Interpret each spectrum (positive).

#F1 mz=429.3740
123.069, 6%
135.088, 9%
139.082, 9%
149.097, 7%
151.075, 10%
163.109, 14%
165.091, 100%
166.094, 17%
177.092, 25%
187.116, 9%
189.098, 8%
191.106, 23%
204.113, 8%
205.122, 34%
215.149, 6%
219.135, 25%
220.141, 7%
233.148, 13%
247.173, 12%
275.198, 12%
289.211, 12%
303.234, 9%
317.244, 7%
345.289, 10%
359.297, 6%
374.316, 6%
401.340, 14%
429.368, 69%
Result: Fragments: 219.135 C14H19O2+, 205.122 C13H17O2+, 177.092 C11H13O2+, 165.091 C10H13O2+. Ion formula C29H49O2+; adduct and structure open. Retention time: 517 s.

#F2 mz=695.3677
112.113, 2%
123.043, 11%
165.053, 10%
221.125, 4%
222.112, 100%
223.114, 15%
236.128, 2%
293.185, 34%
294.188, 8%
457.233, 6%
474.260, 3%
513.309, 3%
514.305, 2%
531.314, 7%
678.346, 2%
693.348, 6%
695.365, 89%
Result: Likely formula C37H50N4O9 ([M+H]+, ion C37H51N4O9+). Class: Phenols. Retention time: 108 s.
Possible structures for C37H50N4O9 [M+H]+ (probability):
  NCCCN(CCCCN(CCCNC(=O)CCc1ccc(O)c(O)c1)C(=O)CCc1ccc(O)c(O)c1)C(=O)CCc1ccc(O)c(O)c1: 0.19
  O=C(CCc1ccc(O)c(O)c1)NCCCNCCCCN(CCCNC(=O)CCc1ccc(O)c(O)c1)C(=O)CCc1ccc(O)c(O)c1 (in silico): 0.19
  none of these: 0.62

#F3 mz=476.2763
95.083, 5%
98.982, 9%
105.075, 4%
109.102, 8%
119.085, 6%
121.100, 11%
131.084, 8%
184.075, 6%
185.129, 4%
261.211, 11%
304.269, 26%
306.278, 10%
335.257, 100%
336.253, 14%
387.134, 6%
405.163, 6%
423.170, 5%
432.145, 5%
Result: Ion formula C23H43NO7P+; adduct and structure open. Class: Glycerophospholipids. Retention time: 282 s.

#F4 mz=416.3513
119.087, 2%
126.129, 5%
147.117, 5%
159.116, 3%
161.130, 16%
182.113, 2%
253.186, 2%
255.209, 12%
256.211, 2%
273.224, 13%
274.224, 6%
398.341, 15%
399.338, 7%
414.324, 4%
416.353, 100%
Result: Fragments: 398.341 C27H44NO+, 255.209 C19H27+, 161.130 C12H17+, 159.116 C12H15+, 147.117 C11H15+, 126.129 C8H16N+. [M+H]+ of C27H45NO2: Tomatidine, CC1CCC2(NC1)OC1CC3C4CCC5CC(O)CCC5(C)C4CCC3(C)C1C2C, or an isomer much like it. Class: Steroids and steroid derivatives. Retention time: 237 s.
Possible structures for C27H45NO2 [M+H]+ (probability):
  Tomatidine, CC1CCC2(NC1)OC1CC3C4CCC5CC(O)CCC5(C)C4CCC3(C)C1C2C: 0.45
  none of these: 0.55

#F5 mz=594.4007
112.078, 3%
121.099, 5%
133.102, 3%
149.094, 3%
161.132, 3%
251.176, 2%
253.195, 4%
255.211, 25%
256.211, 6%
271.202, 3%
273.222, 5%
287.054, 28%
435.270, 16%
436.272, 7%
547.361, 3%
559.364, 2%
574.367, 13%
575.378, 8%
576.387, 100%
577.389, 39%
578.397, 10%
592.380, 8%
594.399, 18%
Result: Peaks explained: 576.387 C33H54NO7+, 435.270 C25H39O6+, 287.054 C15H11O6+, 255.211 C19H27+. Likely formula C33H55NO8 ([M+H]+, ion C33H56NO8+). Class: Steroids and steroid derivatives. Retention time: 151 s.
Possible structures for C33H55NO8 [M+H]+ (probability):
  CC1CNC2(OC3CC4C5CCC6CC(OC7OC(CO)C(O)C(O)C7O)CCC6(C)C5CCC4(C)C3C2C)C(O)C1 (in silico): 0.18
  none of these: 0.82

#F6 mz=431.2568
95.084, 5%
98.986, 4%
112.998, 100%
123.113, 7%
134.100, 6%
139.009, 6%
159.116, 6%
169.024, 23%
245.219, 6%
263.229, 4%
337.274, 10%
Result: Ion formula C22H40O6P+; adduct and structure open. Another ion of the same compound would help confirm this. Retention time: 318 s.

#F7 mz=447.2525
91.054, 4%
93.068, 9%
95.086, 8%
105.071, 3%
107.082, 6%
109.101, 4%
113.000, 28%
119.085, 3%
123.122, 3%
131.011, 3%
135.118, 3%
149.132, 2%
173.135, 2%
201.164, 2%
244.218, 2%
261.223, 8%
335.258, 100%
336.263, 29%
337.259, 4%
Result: Likely formula C22H39O7P ([M+H]+, ion C22H40O7P+). Class: Glycerophospholipids. Retention time: 302 s.
Possible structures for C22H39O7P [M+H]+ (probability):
  CCC=CCC=CCC=CCCCCCCCC(=O)OCC(O)COP(=O)(O)OC (in silico): 0.20
  CCC=CCC=CCC=CCCCCCCCC(=O)OC(CO)COP(=O)(O)OC (in silico): 0.03
  none of these: 0.77

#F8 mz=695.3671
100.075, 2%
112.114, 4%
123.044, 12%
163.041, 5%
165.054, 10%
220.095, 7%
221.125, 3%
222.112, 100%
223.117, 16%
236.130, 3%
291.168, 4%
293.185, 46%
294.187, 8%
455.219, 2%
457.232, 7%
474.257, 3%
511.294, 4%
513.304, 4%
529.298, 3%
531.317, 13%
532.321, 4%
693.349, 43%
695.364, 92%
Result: Likely formula C37H50N4O9 ([M+H]+, ion C37H51N4O9+). Class: Phenols. Retention time: 138 s.
Possible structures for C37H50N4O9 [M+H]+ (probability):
  NCCCN(CCCCN(CCCNC(=O)CCc1ccc(O)c(O)c1)C(=O)CCc1ccc(O)c(O)c1)C(=O)CCc1ccc(O)c(O)c1: 0.19
  O=C(CCc1ccc(O)c(O)c1)NCCCNCCCCN(CCCNC(=O)CCc1ccc(O)c(O)c1)C(=O)CCc1ccc(O)c(O)c1 (in silico): 0.19
  none of these: 0.62

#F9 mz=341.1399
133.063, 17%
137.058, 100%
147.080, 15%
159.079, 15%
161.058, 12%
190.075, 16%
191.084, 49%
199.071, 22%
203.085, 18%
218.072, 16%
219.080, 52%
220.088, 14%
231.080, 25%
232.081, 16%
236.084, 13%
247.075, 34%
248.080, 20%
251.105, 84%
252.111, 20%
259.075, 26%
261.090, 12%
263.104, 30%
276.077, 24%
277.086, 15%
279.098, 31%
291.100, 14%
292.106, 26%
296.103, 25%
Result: Ion formula C20H21O5+; adduct and structure open. Retention time: 167 s.
Possible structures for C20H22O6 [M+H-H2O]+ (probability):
  Dehydrodiconiferyl alcohol, COc1cc(C2Oc3c(OC)cc(C=CCO)cc3C2CO)ccc1O: 0.09
  COc1cc(C2Oc3cc(C=CCO)cc(OC)c3C2CO)ccc1O: 0.03
  none of these: 0.88

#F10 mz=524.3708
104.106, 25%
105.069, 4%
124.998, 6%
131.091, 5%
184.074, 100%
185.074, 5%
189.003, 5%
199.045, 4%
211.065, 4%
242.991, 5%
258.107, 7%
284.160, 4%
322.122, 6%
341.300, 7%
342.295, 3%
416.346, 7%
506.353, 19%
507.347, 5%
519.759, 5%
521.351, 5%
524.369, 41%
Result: Peaks explained: 507.347 C26H52O7P+, 506.353 C26H53NO6P+, 341.300 C21H41O3+, 258.107 C8H21NO6P+, 124.998 C2H6O4P+, 104.106 C5H14NO+. Ion formula C26H55NO7P+; adduct and structure open. Class: Glycerophospholipids. Retention time: 350 s.

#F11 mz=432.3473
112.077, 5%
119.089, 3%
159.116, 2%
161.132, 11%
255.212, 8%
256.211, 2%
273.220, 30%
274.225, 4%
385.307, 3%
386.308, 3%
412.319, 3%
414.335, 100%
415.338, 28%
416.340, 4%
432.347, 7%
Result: Likely formula C27H45NO3 ([M+H]+, ion C27H46NO3+). Class: Steroids and steroid derivatives. Retention time: 149 s.
Possible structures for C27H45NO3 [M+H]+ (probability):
  CC1CNC2(OC3CC4C5CCC6CC(O)CCC6(C)C5CCC4(C)C3C2C)C(O)C1: 0.09
  CC1CNC2C(C)C3C(CC4C5CCC6CC(O)CCC6(C)C5CCC43C)OC2(O)C1: 0.04
  CC1CNC2(CC1O)OC1CC3C4CCC5CC(O)CCC5(C)C4CCC3(C)C1C2C: 0.04
  none of these: 0.83

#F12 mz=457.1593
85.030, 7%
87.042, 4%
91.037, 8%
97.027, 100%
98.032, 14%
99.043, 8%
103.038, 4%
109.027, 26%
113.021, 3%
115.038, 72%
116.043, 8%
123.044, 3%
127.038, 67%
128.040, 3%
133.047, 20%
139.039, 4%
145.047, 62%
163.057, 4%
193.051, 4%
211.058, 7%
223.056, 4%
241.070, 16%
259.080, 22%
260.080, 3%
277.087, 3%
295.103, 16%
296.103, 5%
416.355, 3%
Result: Ion formula C17H29O14+; adduct and structure open. Class: Organooxygen compounds. Retention time: 176 s.

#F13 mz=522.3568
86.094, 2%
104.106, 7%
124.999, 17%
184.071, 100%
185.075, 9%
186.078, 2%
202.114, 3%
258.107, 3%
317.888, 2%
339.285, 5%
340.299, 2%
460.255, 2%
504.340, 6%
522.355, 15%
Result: Ion formula C26H53NO7P+; adduct and structure open. Class: Glycerophospholipids. Retention time: 323 s.

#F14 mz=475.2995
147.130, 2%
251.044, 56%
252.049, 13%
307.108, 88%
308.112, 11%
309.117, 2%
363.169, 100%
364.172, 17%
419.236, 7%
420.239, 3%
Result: Fragments: 419.236 C24H36O4P+, 363.169 C20H28O4P+, 307.108 C16H20O4P+, 251.044 C12H12O4P+. Likely formula C28H43O4P ([M+H]+, ion C28H44O4P+). Class: Organic phosphoric acids and derivatives. Retention time: 387 s.
Possible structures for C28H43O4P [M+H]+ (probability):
  bis(2,4-ditert-butylphenyl) hydrogen phosphate, CC(C)(C)c1ccc(OP(=O)(O)Oc2ccc(C(C)(C)C)cc2C(C)(C)C)c(C(C)(C)C)c1: 0.30
  bis(2,6-ditert-butylphenyl) hydrogen phosphate, CC(C)(C)c1cccc(C(C)(C)C)c1OP(=O)(O)Oc1c(C(C)(C)C)cccc1C(C)(C)C: 0.07
  CC(C)(C)CC(C)(C)c1ccc(OP(=O)(O)Oc2ccc(C(C)(C)CC(C)(C)C)cc2)cc1: 0.04
  bis(3,5-ditert-butylphenyl) hydrogen phosphate, CC(C)(C)c1cc(OP(=O)(O)Oc2cc(C(C)(C)C)cc(C(C)(C)C)c2)cc(C(C)(C)C)c1: 0.03
  none of these: 0.56

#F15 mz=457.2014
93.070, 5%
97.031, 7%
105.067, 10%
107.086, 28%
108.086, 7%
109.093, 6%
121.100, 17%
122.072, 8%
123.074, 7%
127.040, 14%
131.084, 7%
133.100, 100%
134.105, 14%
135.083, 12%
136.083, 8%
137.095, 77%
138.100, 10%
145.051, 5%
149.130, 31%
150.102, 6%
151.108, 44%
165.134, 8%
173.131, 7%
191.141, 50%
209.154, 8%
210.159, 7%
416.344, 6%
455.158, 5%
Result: Likely formula C22H32O10 ([M+H]+, ion C22H33O10+). Class: Fatty Acyls. Retention time: 163 s.
Possible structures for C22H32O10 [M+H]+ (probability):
  CC1=CC(=O)CC(C)(C)C1C=CC(C)OC1OC(COC(=O)CC(=O)O)C(O)C(O)C1O (in silico): 0.21
  none of these: 0.79

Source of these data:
Listed for the study as a whole: Solanum lycopersicum, Capsicum annuum, Solanum umbelliferum
Instrument: micrOTOF-Q II
Study design: Untargeted LC-MS/MS metabolomics of dissected aerial tissues of nightshade plants (tomato, pepper, bluewitch nightshade) to map metabolite distribution across plant parts for 3D ion maps. Tissue types such as leaf, stem, flower and fruit are compared.
This injection: extract: ethyl acetate:methanol:water 2:2:1; material: stem
Dataset: 3D Nightshades MTQ
